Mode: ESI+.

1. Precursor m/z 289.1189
78.0377 : 5
95.0607 : 9 C5H7N2+
102.0375 : 10
107.0493 : 7 C7H7O+
113.0598 : 7 C6H9O2+
121.0760 : 17 C7H9N2+
130.0650 : 6 C9H8N+
131.0636 : 8
137.0708 : 37 C7H9N2O+
141.0544 : 7 C7H9O3+
149.0737 : 57
158.0598 : 8 C10H8NO+
170.0960 : 11 C12H12N+
175.0863 : 7 C10H11N2O+
177.0657 : 52 C9H9N2O2+
195.0762 : 17 C9H11N2O3+ loss of C6H6O
201.1020 : 80 C12H13N2O+ loss of C3H4O3
216.1016 : 10 C13H14NO2+ loss of C2H3NO2
229.0968 : 34 C13H13N2O2+ loss of C2H4O2
243.1127 : 9 C14H15N2O2+ loss of CH2O2
271.1073 : 100 C15H15N2O3+ loss of H2O
289.1187 : 73 C15H17N2O4+ precursor
Annotation: Likely formula C15H16N2O4 ([M+H]+, ion C15H17N2O4+). Retention 8.5 min.

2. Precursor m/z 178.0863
94.0736 : 7
95.0132 : 6 C5H3O2+ loss of C5H9N
105.0702 : 10 C8H9+ loss of C2H3NO2
106.0734 : 10
107.0859 : 8 C8H11+ loss of C2HNO2
108.0890 : 13
118.0652 : 8 C8H8N+ loss of C2H4O2
120.0888 : 7
122.1046 : 13
132.0444 : 9 C8H6NO+ loss of C2H6O
132.0806 : 27 C9H10N+ loss of CH2O2
133.0649 : 8 C9H9O+ loss of CH3NO
134.1046 : 10
136.0752 : 7 C8H10NO+ loss of C2H2O
136.0840 : 10
136.1202 : 7
150.0997 : 9
150.1360 : 6
160.0756 : 61 C10H10NO+ loss of H2O
160.1201 : 20
161.0596 : 22 C10H9O2+ loss of NH3
178.0860 : 100 C10H12NO2+ precursor
Annotation: Composition C10H12NO2+; not identified further. Retention 8.6 min.
Candidates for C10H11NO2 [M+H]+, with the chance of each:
- 0.05 1,2-Dehydrosalsolinol, CC1=NCCc2cc(O)c(O)cc21
- 0.04 4-hydroxy-6-methyl-3,4-dihydro-2H-isoquinolin-1-one, Cc1ccc2c(c1)C(O)CNC2=O
- 0.04 4-hydroxy-7-methyl-3,4-dihydro-2H-isoquinolin-1-one, Cc1ccc2c(c1)C(=O)NCC2O
- 0.87 not listed

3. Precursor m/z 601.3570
70.0658 : 17 C4H8N+
84.0449 : 6 C4H6NO+
84.0813 : 100 C5H10N+
85.0892 : 10
86.0970 : 27 C5H12N+
100.0397 : 60 C4H6NO2+
102.0918 : 56 C5H12NO+
112.0398 : 10 C5H6NO2+
120.0811 : 9 C8H10N+
122.0966 : 6 C8H12N+
137.1072 : 12 C8H13N2+
138.0914 : 15 C8H12NO+
154.0863 : 23 C8H12NO2+
165.1022 : 25 C9H13N2O+
166.0863 : 14 C9H12NO2+
168.1020 : 8 C9H14NO2+
183.1128 : 21 C9H15N2O2+
184.0968 : 10 C9H14NO3+
201.1234 : 98 C9H17N2O3+
283.1292 : 11 C13H19N2O5+
401.2394 : 59 C18H33N4O6+
601.3572 : 72 C27H49N6O9+ precursor
Annotation: C27H48N6O9, seen as [M+H]+. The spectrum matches deferrioxamine E, O=C1CCC(=O)N(O)CCCCCNC(=O)CCC(=O)N(O)CCCCCNC(=O)CCC(=O)N(O)CCCCCN1 (MSI level 2). Retention 8.6 min.

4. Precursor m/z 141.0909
70.0658 : 4
71.0498 : 8 C4H7O+ loss of C4H6O
79.0548 : 12 C6H7+ loss of C2H6O2
81.0340 : 6 C5H5O+ loss of C3H8O
81.0704 : 39 C6H9+ loss of C2H4O2
85.0289 : 5 C4H5O2+ loss of C4H8
85.0653 : 6 C5H9O+ loss of C3H4O
93.0703 : 6 C7H9+ loss of CH4O2
95.0496 : 27 C6H7O+ loss of C2H6O
95.0859 : 100 C7H11+ loss of CH2O2
97.0400 : 8
97.0652 : 9 C6H9O+ loss of C2H4O
99.0444 : 11 C5H7O2+ loss of C3H6
105.0702 : 5 C8H9+ loss of 2 H2O
109.0480 : 9
111.0079 : 7
113.0712 : 19
123.0442 : 90
123.0805 : 27 C8H11O+ loss of H2O
123.0915 : 4
126.0312 : 11
141.0910 : 17 C8H13O2+ precursor
Annotation: Likely formula C8H12O2 ([M+H]+, ion C8H13O2+). Retention 8.6 min.

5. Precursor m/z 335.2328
73.0654 : 9 C4H9O+
81.0704 : 6 C6H9+
83.0860 : 4 C6H11+
93.0703 : 8 C7H9+
95.0859 : 12 C7H11+
107.0858 : 17 C8H11+
108.0810 : 4 C7H10N+
109.1014 : 35 C8H13+
121.1012 : 12 C9H13+
123.1168 : 6 C9H15+
125.0961 : 2 C8H13O+
141.1021 : 8 C7H13N2O+
142.0862 : 46 C7H12NO2+
142.1589 : 7 C9H20N+
149.1324 : 51 C11H17+
159.1167 : 4 C12H15+
163.1228 : 4 C10H15N2+
167.1429 : 33 C11H19O+
177.1270 : 4 C12H17O+
190.1588 : 3 C13H20N+
317.1853 : 3
335.2325 : 100 C19H31N2O3+ precursor
Annotation: Likely formula C19H30N2O3 ([M+H]+, ion C19H31N2O3+). Retention 8.5 min.

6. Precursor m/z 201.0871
70.0657 : 8 C4H8N+
84.0448 : 2
84.0812 : 6 C5H10N+
91.0546 : 44 C7H7+
96.0447 : 26 C5H6NO+
97.0287 : 2
100.0396 : 9 C4H6NO2+
102.0916 : 4
110.0602 : 9 C6H8NO+ loss of C2H5NO3
112.0217 : 2
113.0711 : 10 C5H9N2O+ loss of C3H4O3
114.0551 : 100 C5H8NO2+ loss of C3H5NO2
115.0543 : 6
124.0392 : 4 C6H6NO2+ loss of C2H7NO2
129.0698 : 2
141.0656 : 4 C6H9N2O2+ loss of C2H4O2
142.0497 : 11 C6H8NO3+ loss of C2H5NO
156.0653 : 15 C7H10NO3+ loss of CH3NO
156.0803 : 3
159.0763 : 9 C6H11N2O3+ loss of C2H2O
183.0914 : 53
201.0863 : 3 C8H13N2O4+ precursor
Annotation: Composition C8H13N2O4+; not identified further. Class: Carboxylic acids and derivatives. Retention 8.5 min.

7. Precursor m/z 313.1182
70.0658 : 13 C4H8N+
84.0813 : 11 C5H10N+
91.0547 : 9 C7H7+
146.0600 : 96 C9H8NO+
155.1177 : 12
169.1334 : 9
175.1116 : 14
184.0757 : 21 C12H10NO+
198.0777 : 12
198.0915 : 12 C13H12NO+
200.0932 : 15
201.1023 : 27 C12H13N2O+
203.1063 : 12 C13H15O2+
225.1023 : 25 C14H13N2O+ loss of C3H4O3
226.0864 : 23 C14H12NO2+ loss of C3H5NO2
241.0973 : 9 C14H13N2O2+ loss of C3H4O2
253.0970 : 100 C15H13N2O2+ loss of C2H4O2
271.1073 : 17 C15H15N2O3+ loss of C2H2O
277.0969 : 12 C17H13N2O2+ loss of 2 H2O
295.1079 : 33 C17H15N2O3+ loss of H2O
295.2418 : 9
313.1162 : 19 C17H17N2O4+ precursor
Annotation: Likely formula C17H16N2O4 ([M+H]+, ion C17H17N2O4+). Retention 8.6 min.

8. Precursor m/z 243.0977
70.0657 : 26 C4H8N+
84.0812 : 2
86.0605 : 2
86.0969 : 6 C5H12N+
91.0546 : 2
94.0655 : 14 C6H8N+
95.0495 : 2
96.0447 : 3
96.0811 : 3
112.0759 : 14 C6H10NO+
114.0551 : 44 C5H8NO2+
116.0707 : 3
122.0601 : 100 C7H8NO+
138.0548 : 5 C7H8NO2+
139.0863 : 3
140.0704 : 4
158.0810 : 2
165.0656 : 4 C8H9N2O2+ loss of C2H6O3
166.0497 : 3
187.1227 : 2
201.1225 : 2
215.1180 : 4
Annotation: Composition C10H15N2O5+; not identified further. Retention 8.5 min.

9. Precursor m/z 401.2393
70.0658 : 7 C4H8N+
84.0450 : 6 C4H6NO+
84.0813 : 87 C5H10N+
85.0891 : 11
86.0969 : 8 C5H12N+
100.0397 : 44 C4H6NO2+
102.0917 : 47 C5H12NO+
112.0396 : 8 C5H6NO2+
120.0810 : 5 C8H10N+
122.0966 : 5 C8H12N+
137.1073 : 11 C8H13N2+
138.0913 : 12 C8H12NO+
154.0861 : 15 C8H12NO2+
165.1022 : 18 C9H13N2O+
166.0861 : 8 C9H12NO2+
168.1017 : 5 C9H14NO2+
183.1128 : 14 C9H15N2O2+
184.0967 : 5 C9H14NO3+
201.1233 : 100 C9H17N2O3+
261.1266 : 21
283.1282 : 6 C13H19N2O5+
401.2385 : 41 C18H33N4O6+ precursor
Annotation: [M+H]+ of Bisucaberin (C18H32N4O6); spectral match. O=C1CCC(=O)N(O)CCCCCNC(=O)CCC(=O)N(O)CCCCCN1. Class: Phenylpropanoids and polyketides / Macrolactams. Retention 8.5 min.

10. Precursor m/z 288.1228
70.0668 : 13
82.0667 : 8
96.0812 : 8 C6H10N+
129.0699 : 13 C10H9+
141.0697 : 13 C11H9+
146.0963 : 9 C10H12N+
156.0807 : 15 C11H10N+
157.0647 : 8 C11H9O+
158.0963 : 100 C11H12N+
159.0802 : 10 C11H11O+
179.1177 : 26
184.0755 : 47 C12H10NO+
185.0594 : 11 C12H9O2+
186.0912 : 45 C12H12NO+
198.0911 : 5 C13H12NO+ loss of C3H6O3
200.1067 : 16 C13H14NO+ loss of C3H4O3
207.1126 : 18
210.0913 : 8 C14H12NO+ loss of C2H6O3
228.1016 : 25 C14H14NO2+ loss of C2H4O2
229.0854 : 15 C14H13O3+ loss of C2H5NO
270.1117 : 15
270.2422 : 14
Annotation: Ion C16H18NO4+; neutral C16H17NO4, RDBE 9; structure open. Retention 8.6 min.

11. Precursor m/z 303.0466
72.0814 : 4 C4H10N+
84.0813 : 5 C5H10N+
86.0969 : 3
112.0218 : 2
118.0864 : 3
141.0116 : 21 C5H5N2OS+
154.0195 : 3
155.0273 : 5 C6H7N2OS+
156.0351 : 100 C6H8N2OS+•
158.0811 : 4 C7H12NO3+
171.9758 : 8
186.0761 : 4
186.9993 : 29 C6H7N2OS2+
196.9837 : 2
212.0071 : 6
214.0405 : 4
229.0098 : 4 C8H9N2O2S2+ loss of C3H6O2
257.1868 : 2
261.0360 : 79 C9H13N2O3S2+ loss of C2H2O
285.0363 : 7 C11H13N2O3S2+ loss of H2O
285.1234 : 3
303.0471 : 8 C11H15N2O4S2+ precursor
Annotation: Likely formula C11H14N2O4S2 ([M+H]+, ion C11H15N2O4S2+). Retention 8.6 min.

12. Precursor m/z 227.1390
70.0658 : 3
72.0450 : 4 C3H6NO+
81.0704 : 3
86.0605 : 16 C4H8NO+
86.0969 : 100 C5H12N+
96.0812 : 3
98.0604 : 4 C5H8NO+
107.0858 : 3
114.0551 : 19 C5H8NO2+
114.0915 : 13 C6H12NO+
125.0709 : 3
136.0995 : 3
154.1225 : 5 C9H16NO+ loss of C2H3NO2
163.1229 : 4
179.1177 : 10 C10H15N2O+ loss of CH4O2
180.0349 : 5
181.1335 : 10 C10H17N2O+ loss of CH2O2
196.9836 : 4
199.0867 : 7
209.1310 : 5
212.0070 : 10
227.1374 : 45 C11H19N2O3+ precursor
Annotation: Likely formula C11H18N2O3 ([M+H]+, ion C11H19N2O3+). Class: Carboxylic acids and derivatives. Retention 8.5 min.
Candidates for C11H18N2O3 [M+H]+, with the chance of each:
- 0.07 CC(C)CC1NC(=O)C2C(O)CCN2C1=O
- 0.06 cyclo(L-Leu-L-4-Hyp), CC(C)CC1NC(=O)C2CC(O)CN2C1=O
- 0.04 CC(C)CC1N=C(O)C2CCC(O)N2C1=O
- 0.83 not listed

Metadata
Mass spectrometer: Q Exactive
Sample metadata: run type: medium control; medium: modified maltose-yeast extract-malt extract agar
Study: Metabolomics of plant pathogen Streptomyces sp. 11-1-2
Keywords: Streptomyces, Phytotoxin, Plant pathogen, metabolomics
